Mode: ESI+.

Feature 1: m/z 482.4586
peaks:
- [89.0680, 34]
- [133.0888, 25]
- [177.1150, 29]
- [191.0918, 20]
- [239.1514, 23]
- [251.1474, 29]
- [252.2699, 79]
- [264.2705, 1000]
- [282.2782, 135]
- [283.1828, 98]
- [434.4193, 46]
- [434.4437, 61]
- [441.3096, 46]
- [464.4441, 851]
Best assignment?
ceramide; Cer 18:1;O2/12:0; C30H59NO3; [M+H]+. RT = 5.5 min.
Peak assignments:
  252.2699 = C17H34N+

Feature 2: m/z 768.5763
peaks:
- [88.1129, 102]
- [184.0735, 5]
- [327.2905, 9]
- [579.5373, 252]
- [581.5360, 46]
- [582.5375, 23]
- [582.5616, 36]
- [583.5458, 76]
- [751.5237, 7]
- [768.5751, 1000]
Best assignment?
Composition C40H83NO10P+; not identified further. Class: Glycerophospholipids. RT = 6.1 min.
Peak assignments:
  768.5751 = C40H83NO10P+ precursor
  579.5373 = C37H71O4+ loss of C3H12NO6P

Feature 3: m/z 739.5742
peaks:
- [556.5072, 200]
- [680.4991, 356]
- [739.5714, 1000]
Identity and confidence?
C40H81N2NaO6P+; most likely C40H81N2O6P as [M+Na]+. No structure assigned. Class: Sphingolipids. RT = 6.4 min.
Peak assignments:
  739.5714 = C40H81N2NaO6P+ precursor
  680.4991 = C37H72NNaO6P+ loss of C3H9N
  556.5072 = C35H67NNaO2+ loss of C5H14NO4P

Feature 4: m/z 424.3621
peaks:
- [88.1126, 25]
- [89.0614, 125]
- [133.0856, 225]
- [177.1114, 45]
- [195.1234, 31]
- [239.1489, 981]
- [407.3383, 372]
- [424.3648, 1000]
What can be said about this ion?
[M+NH4]+ of C22H46O6: Laureth-5, CCCCCCCCCCCCOCCOCCOCCOCCOCCO, or an isomer much like it. Class: Organooxygen compounds. RT = 6.9 min.
Candidates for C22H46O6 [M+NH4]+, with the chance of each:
  Laureth-5, CCCCCCCCCCCCOCCOCCOCCOCCOCCO, p=39%
  CCCCCCCCCCC(C)OCCOCCOCCOCCOCCO, p=4%
  none of these, p=57%
Peak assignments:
  424.3648 = C22H50NO6+ precursor
  407.3383 = C22H47O6+ loss of NH3
  239.1489 = C10H23O6+ loss of C12H27N

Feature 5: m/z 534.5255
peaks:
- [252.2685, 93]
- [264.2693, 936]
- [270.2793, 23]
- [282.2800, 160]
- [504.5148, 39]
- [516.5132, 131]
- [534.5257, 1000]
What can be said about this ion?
Composition C35H68NO2+; not identified further. Class: Sphingolipids. RT = 7.1 min.
Peak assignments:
  534.5257 = C35H68NO2+ precursor
  516.5132 = C35H66NO+ loss of H2O
  504.5148 = C34H66NO+ loss of CH2O
  282.2800 = C18H36NO+
  264.2693 = C18H34N+
  252.2685 = C17H34N+

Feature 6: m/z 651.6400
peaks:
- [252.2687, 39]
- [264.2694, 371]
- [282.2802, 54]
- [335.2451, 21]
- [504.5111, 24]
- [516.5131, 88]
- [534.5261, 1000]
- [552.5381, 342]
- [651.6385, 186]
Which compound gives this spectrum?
[M+NH4]+ of Cer 41:2;O2, C41H79NO3. RT = 7.1 min.
Peak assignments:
  651.6385 = C41H83N2O3+ precursor
  552.5381 = C35H70NO3+ loss of C6H13N
  534.5261 = C35H68NO2+ loss of C6H15NO
  282.2802 = C18H36NO+
  264.2694 = C18H34N+

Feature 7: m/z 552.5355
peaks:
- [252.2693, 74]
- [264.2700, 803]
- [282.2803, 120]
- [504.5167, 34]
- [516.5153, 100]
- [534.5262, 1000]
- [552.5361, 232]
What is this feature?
Lipid: Cer 18:1;O2/17:0 (C35H69NO3, [M+H]+). RT = 7.2 min.
Peak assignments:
  552.5361 = C35H70NO3+ precursor
  534.5262 = C35H68NO2+ loss of H2O
  516.5153 = C35H66NO+ loss of 2 H2O
  282.2803 = C18H36NO+
  264.2700 = C18H34N+
  252.2693 = C17H34N+

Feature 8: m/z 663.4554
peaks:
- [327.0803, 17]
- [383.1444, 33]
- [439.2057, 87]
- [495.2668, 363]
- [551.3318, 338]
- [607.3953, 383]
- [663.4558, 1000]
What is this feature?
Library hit: Tris(2,4-di-tert-butylphenyl)phosphate; C42H63O4P; [M+H]+; CC(C)(C)c1ccc(OP(=O)(Oc2ccc(C(C)(C)C)cc2C(C)(C)C)Oc2ccc(C(C)(C)C)cc2C(C)(C)C)c(C(C)(C)C)c1. (Organic phosphoric acids and derivatives). RT = 7.5 min.
Peak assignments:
  663.4558 = C42H64O4P+ precursor
  551.3318 = C34H48O4P+ loss of C8H16
  495.2668 = C30H40O4P+ loss of C12H24
  439.2057 = C26H32O4P+

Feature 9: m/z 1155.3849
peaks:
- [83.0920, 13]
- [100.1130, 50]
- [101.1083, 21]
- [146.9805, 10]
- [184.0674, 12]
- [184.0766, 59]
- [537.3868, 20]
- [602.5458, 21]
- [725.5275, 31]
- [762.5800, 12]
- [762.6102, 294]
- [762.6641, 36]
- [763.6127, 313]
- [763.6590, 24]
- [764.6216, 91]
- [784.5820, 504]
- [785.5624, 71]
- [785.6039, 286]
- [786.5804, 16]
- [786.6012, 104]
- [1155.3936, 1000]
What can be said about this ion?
No annotation. RT = 7.6 min

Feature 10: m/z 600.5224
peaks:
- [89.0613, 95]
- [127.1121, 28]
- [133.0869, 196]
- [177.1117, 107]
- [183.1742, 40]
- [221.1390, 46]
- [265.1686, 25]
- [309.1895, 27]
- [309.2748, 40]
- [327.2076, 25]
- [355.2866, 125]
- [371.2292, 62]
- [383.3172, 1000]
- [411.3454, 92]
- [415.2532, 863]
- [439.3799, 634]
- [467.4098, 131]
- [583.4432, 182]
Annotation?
Level 3: TG 32:0 | C35H66O6 | [M+NH4]+. RT = 7.7 min.
Peak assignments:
  467.4098 = C29H55O4+ loss of C6H15NO2
  439.3799 = C27H51O4+ loss of C8H19NO2
  383.3172 = C23H43O4+
  355.2866 = C21H39O4+

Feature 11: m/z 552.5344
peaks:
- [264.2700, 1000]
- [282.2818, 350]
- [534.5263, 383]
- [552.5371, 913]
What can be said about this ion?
Fragments are those of a ceramide. Mass fits Cer 18:1;O2/17:0, C35H69NO3, as [M+H]+. Double-bond positions are not determined. RT = 7.8 min.
Peak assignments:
  552.5371 = C35H70NO3+ precursor
  534.5263 = C35H68NO2+ loss of H2O
  264.2700 = C18H34N+

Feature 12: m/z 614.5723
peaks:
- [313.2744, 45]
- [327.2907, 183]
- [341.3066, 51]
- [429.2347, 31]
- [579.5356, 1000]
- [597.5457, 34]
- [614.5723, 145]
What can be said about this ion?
Tentative composition C37H76NO5+. RT = 8.4 min.
Peak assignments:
  614.5723 = C37H76NO5+ precursor
  579.5356 = C37H71O4+ loss of H2O + NH3
  341.3066 = C21H41O3+
  327.2907 = C20H39O3+
  313.2744 = C19H37O3+

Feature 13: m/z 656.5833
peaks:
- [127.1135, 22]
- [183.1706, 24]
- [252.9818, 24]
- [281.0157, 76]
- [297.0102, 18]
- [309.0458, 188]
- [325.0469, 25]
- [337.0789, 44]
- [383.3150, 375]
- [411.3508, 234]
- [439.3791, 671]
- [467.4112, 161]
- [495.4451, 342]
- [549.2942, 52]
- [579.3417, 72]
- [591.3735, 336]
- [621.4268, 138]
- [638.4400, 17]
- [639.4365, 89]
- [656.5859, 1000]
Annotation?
Level 3: TG 36:0 | C39H74O6 | [M+NH4]+. RT = 8.7 min.
Peak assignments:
  656.5859 = C39H78NO6+ precursor
  467.4112 = C29H55O4+ loss of C10H23NO2
  439.3791 = C27H51O4+
  383.3150 = C23H43O4+

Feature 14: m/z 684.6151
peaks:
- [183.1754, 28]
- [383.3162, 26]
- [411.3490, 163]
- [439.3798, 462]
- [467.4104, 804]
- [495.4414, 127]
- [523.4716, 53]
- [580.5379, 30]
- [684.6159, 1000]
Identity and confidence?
Level 3: TG 38:0 | C41H78O6 | [M+NH4]+. RT = 9.1 min.
Peak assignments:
  684.6159 = C41H82NO6+ precursor
  523.4716 = C33H63O4+ loss of C8H19NO2
  495.4414 = C31H59O4+ loss of C10H23NO2
  467.4104 = C29H55O4+
  439.3798 = C27H51O4+
  411.3490 = C25H47O4+

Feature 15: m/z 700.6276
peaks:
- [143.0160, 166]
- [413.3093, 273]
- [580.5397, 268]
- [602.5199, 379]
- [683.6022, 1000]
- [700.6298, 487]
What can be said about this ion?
Composition C42H86NO4S+; not identified further. RT = 10.0 min.
Peak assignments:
  700.6298 = C42H86NO4S+ precursor
  683.6022 = C42H83O4S+ loss of NH3
  602.5199 = C35H72NO4S+ loss of C7H14
  143.0160 = C6H7O2S+

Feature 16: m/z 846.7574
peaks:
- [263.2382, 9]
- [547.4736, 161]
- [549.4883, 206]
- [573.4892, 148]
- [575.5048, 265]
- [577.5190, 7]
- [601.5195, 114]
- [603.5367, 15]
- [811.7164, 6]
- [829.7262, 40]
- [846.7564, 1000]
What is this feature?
[M+NH4]+ of TG 50:3, C53H96O6 (rule-based lipid annotation). Only the total of carbons and double bonds is known. RT = 10.1 min.
Peak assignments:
  846.7564 = C53H100NO6+ precursor
  603.5367 = C39H71O4+
  601.5195 = C39H69O4+
  575.5048 = C37H67O4+
  573.4892 = C37H65O4+
  549.4883 = C35H65O4+
  547.4736 = C35H63O4+

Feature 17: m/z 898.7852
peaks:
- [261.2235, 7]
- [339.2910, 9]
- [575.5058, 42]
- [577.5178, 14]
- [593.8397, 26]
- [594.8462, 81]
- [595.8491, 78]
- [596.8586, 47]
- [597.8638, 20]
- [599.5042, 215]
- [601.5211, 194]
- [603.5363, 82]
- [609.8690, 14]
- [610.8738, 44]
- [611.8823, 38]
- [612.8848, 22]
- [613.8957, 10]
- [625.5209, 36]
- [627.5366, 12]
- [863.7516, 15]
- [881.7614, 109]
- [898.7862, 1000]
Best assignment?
Lipid: TG 54:5 (C57H100O6, [M+NH4]+). RT = 10.3 min.
Peak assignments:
  898.7862 = C57H104NO6+ precursor
  881.7614 = C57H101O6+ loss of NH3
  863.7516 = C57H99O5+ loss of H2O + NH3
  627.5366 = C41H71O4+
  625.5209 = C41H69O4+
  603.5363 = C39H71O4+
  601.5211 = C39H69O4+
  599.5042 = C39H67O4+
  575.5058 = C37H67O4+
  339.2910 = C21H39O3+

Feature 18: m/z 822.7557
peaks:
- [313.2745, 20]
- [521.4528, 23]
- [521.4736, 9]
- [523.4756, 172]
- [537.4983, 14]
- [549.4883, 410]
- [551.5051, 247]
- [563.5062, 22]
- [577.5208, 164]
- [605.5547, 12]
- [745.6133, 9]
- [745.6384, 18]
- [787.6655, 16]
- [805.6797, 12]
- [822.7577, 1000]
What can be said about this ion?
Lipid: TG 48:1 (C51H96O6, [M+NH4]+). Sum composition; the individual chains are not resolved. RT = 10.3 min.
Peak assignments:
  822.7577 = C51H100NO6+ precursor
  577.5208 = C37H69O4+
  563.5062 = C36H67O4+
  551.5051 = C35H67O4+
  549.4883 = C35H65O4+
  523.4756 = C33H63O4+
  313.2745 = C19H37O3+

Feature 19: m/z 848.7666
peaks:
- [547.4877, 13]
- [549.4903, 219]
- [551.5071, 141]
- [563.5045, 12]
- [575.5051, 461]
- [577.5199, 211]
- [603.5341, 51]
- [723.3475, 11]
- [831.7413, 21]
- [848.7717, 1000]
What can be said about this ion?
Tentative composition C53H102NO6+. RT = 10.4 min.
Peak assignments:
  848.7717 = C53H102NO6+ precursor
  603.5341 = C39H71O4+
  577.5199 = C37H69O4+
  575.5051 = C37H67O4+
  551.5071 = C35H67O4+
  549.4903 = C35H65O4+

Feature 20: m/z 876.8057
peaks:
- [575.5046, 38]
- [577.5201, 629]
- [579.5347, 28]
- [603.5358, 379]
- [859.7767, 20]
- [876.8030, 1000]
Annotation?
Lipid: TG 52:2 (C55H102O6, [M+NH4]+). RT = 10.6 min.
Peak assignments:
  876.8030 = C55H106NO6+ precursor
  603.5358 = C39H71O4+
  579.5347 = C37H71O4+
  577.5201 = C37H69O4+
  575.5046 = C37H67O4+

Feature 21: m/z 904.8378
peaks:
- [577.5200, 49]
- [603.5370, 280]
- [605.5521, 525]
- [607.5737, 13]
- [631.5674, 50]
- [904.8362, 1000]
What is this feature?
Level 3: TG 54:2 | C57H106O6 | [M+NH4]+. RT = 10.8 min.
Peak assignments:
  904.8362 = C57H110NO6+ precursor
  631.5674 = C41H75O4+
  605.5521 = C39H73O4+
  603.5370 = C39H71O4+
  577.5200 = C37H69O4+

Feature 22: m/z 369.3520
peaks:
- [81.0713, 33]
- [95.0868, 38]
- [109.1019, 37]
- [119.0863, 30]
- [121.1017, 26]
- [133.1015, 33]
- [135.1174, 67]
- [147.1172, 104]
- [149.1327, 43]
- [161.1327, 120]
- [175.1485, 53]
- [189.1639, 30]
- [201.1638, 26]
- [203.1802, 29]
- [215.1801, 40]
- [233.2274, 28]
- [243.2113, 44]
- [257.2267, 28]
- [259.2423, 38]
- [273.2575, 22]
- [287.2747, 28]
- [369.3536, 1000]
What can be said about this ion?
Composition C27H45+; not identified further. RT = 11.1 min.
Peak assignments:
  369.3536 = C27H45+ precursor
  287.2747 = C21H35+ loss of C6H10
  273.2575 = C20H33+ loss of C7H12
  259.2423 = C19H31+ loss of C8H14
  257.2267 = C19H29+ loss of C8H16
  243.2113 = C18H27+ loss of C9H18
  233.2274 = C17H29+ loss of C10H16
  215.1801 = C16H23+ loss of C11H22
  203.1802 = C15H23+ loss of C12H22
  201.1638 = C15H21+ loss of C12H24
  189.1639 = C14H21+ loss of C13H24
  175.1485 = C13H19+ loss of C14H26
  161.1327 = C12H17+
  149.1327 = C11H17+
  147.1172 = C11H15+
  135.1174 = C10H15+
  133.1015 = C10H13+
  121.1017 = C9H13+
  119.0863 = C9H11+
  109.1019 = C8H13+

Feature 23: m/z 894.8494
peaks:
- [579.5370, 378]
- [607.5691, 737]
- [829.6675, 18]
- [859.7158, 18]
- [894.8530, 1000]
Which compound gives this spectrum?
C56H112NO6+; most likely C56H108O6 as [M+NH4]+. No structure assigned. Class: Glycerolipids. RT = 11.1 min.
Peak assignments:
  894.8530 = C56H112NO6+ precursor
  607.5691 = C39H75O4+
  579.5370 = C37H71O4+

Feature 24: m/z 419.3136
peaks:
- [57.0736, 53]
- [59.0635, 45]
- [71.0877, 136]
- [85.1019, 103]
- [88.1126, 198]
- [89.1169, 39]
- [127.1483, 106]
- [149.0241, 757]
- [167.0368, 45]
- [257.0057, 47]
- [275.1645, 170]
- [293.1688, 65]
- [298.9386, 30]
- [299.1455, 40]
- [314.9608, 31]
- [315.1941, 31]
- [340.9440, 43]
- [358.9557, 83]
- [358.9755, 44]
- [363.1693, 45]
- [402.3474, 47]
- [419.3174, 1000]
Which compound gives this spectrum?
C26H43O4+; most likely C26H42O4 as [M+H]+. No structure assigned. Class: Benzene and substituted derivatives. RT = 12.7 min.
Candidates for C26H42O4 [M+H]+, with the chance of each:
  Diisononyl phthalate, CC(C)CCCCCCOC(=O)c1ccccc1C(=O)OCCCCCCC(C)C, p=30%
  Bis(3,5,5-trimethylhexyl) phthalate, CC(CCOC(=O)c1ccccc1C(=O)OCCC(C)CC(C)(C)C)CC(C)(C)C, p=9%
  Dinonyl phthalate, CCCCCCCCCOC(=O)c1ccccc1C(=O)OCCCCCCCCC, p=4%
  bis(4,6-dimethylheptyl) benzene-1,2-dicarboxylate, CC(C)CC(C)CCCOC(=O)c1ccccc1C(=O)OCCCC(C)CC(C)C, p=3%
  none of these, p=54%
Peak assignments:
  419.3174 = C26H43O4+ precursor
  275.1645 = C17H23O3+ loss of C9H20O
  149.0241 = C8H5O3+
  127.1483 = C9H19+
  85.1019 = C6H13+

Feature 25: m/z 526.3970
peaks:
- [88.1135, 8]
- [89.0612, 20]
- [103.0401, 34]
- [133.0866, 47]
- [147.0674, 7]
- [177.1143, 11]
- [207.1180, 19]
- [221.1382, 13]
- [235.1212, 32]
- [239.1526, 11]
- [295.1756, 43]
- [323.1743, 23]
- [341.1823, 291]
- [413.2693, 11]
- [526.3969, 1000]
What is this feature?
C26H56NO9+; most likely C26H52O9 as [M+NH4]+. No structure assigned. RT = 16.1 min.
Peak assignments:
  526.3969 = C26H56NO9+ precursor
  341.1823 = C14H29O9+ loss of C12H27N
  295.1756 = C13H27O7+
  235.1212 = C13H17NO3+•
  221.1382 = C10H21O5+
  207.1180 = C16H15+
  133.0866 = C6H13O3+
  103.0401 = C4H7O3+

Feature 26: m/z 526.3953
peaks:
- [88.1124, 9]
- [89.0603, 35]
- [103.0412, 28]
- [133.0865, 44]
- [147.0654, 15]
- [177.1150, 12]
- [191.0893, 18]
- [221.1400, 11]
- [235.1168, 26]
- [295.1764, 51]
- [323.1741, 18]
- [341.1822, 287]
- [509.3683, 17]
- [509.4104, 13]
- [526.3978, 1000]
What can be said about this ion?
C26H56NO9+; most likely C26H52O9 as [M+NH4]+. No structure assigned. RT = 17.4 min.
Peak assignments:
  526.3978 = C26H56NO9+ precursor
  509.3683 = C26H53O9+ loss of NH3
  341.1822 = C14H29O9+ loss of C12H27N
  295.1764 = C13H27O7+
  147.0654 = C6H11O4+
  133.0865 = C6H13O3+
  89.0603 = C4H9O2+

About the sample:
Method: positive mode
Material: lipid standards
Run type: standard
Dataset: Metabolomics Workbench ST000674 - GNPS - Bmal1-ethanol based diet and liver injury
